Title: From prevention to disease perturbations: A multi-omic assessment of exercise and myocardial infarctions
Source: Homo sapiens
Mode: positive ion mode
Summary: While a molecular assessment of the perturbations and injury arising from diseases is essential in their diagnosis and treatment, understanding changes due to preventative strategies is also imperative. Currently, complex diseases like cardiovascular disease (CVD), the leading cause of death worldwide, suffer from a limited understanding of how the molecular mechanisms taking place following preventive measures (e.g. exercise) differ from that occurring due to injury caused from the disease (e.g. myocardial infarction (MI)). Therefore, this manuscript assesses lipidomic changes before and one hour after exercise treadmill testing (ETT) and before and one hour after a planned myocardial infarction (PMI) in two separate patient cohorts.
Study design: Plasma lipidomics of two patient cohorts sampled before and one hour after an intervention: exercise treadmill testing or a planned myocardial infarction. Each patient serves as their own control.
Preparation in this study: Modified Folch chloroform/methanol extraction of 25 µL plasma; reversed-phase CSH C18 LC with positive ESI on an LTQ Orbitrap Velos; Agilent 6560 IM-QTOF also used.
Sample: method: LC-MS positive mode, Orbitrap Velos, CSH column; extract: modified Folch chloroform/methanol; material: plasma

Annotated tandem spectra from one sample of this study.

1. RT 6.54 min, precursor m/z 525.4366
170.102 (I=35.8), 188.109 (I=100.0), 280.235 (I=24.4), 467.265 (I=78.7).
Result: Unassigned.

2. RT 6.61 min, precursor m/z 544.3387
104.107 (I=44.8) C5H14NO+, 184.074 (I=100.0) C5H15NO4P+, 526.330 (I=10.5) C28H49NO6P+ loss of H2O, 544.340 (I=18.1) precursor.
Result: [M+H]+ of LPC 20:4, C28H50NO7P (rule-based lipid annotation). Double-bond position and branching are not determined.

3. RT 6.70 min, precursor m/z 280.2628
95.085 (I=15.0) C7H11+ loss of C11H23NO, 97.101 (I=7.2) C7H13+ loss of C11H21NO, 100.076 (I=4.4) C5H10NO+ loss of C13H24, 109.101 (I=16.7) C8H13+ loss of C10H21NO, 114.091 (I=8.0) C6H12NO+ loss of C12H22, 121.101 (I=8.6) C9H13+ loss of C9H21NO, 123.117 (I=11.2) C9H15+ loss of C9H19NO, 128.107 (I=7.7) C7H14NO+ loss of C11H20, 133.101 (I=8.6) C10H13+ loss of C8H21NO, 135.117 (I=8.9) C10H15+ loss of C8H19NO, 137.133 (I=6.7) C10H17+ loss of C8H17NO, 142.123 (I=6.0) C8H16NO+ loss of C10H18, 147.117 (I=9.1) C11H15+ loss of C7H19NO, 149.133 (I=9.6) C11H17+ loss of C7H17NO, 151.148 (I=8.0) C11H19+ loss of C7H15NO, 156.138 (I=4.9) C9H18NO+ loss of C9H16, 161.133 (I=9.2), 163.148 (I=8.0) C12H19+ loss of C6H15NO, 165.164 (I=9.1) C12H21+ loss of C6H13NO, 170.154 (I=4.5) C10H20NO+ loss of C8H14, 175.148 (I=7.8), 179.180 (I=10.0) C13H23+ loss of C5H11NO, 184.170 (I=5.0) C11H22NO+ loss of C7H12, 189.164 (I=5.5), 221.227 (I=6.7) C16H29+ loss of C2H5NO, 245.227 (I=70.2) C18H29+ loss of H2O + NH3, 263.237 (I=87.6) C18H31O+ loss of NH3, 280.264 (I=100.0) precursor.
Result: The ion is C18H34NO+.

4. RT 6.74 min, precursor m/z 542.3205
104.107 (I=40.8) C5H14NO+, 483.248 (I=100.0) C23H41NaO7P+ loss of C3H9N, 542.322 (I=25.2) precursor.
Result: Ion C26H50NNaO7P+, likely [M+Na]+ of C26H50NO7P; structure open. Likely class: Glycerophospholipids.

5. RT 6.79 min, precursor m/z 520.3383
104.107 (I=45.1) C5H14NO+, 184.073 (I=100.0) C5H15NO4P+, 502.329 (I=12.5) C26H49NO6P+ loss of H2O, 520.340 (I=24.2) precursor.
Result: Lipid: LPC 18:2 (C26H50NO7P, [M+H]+).
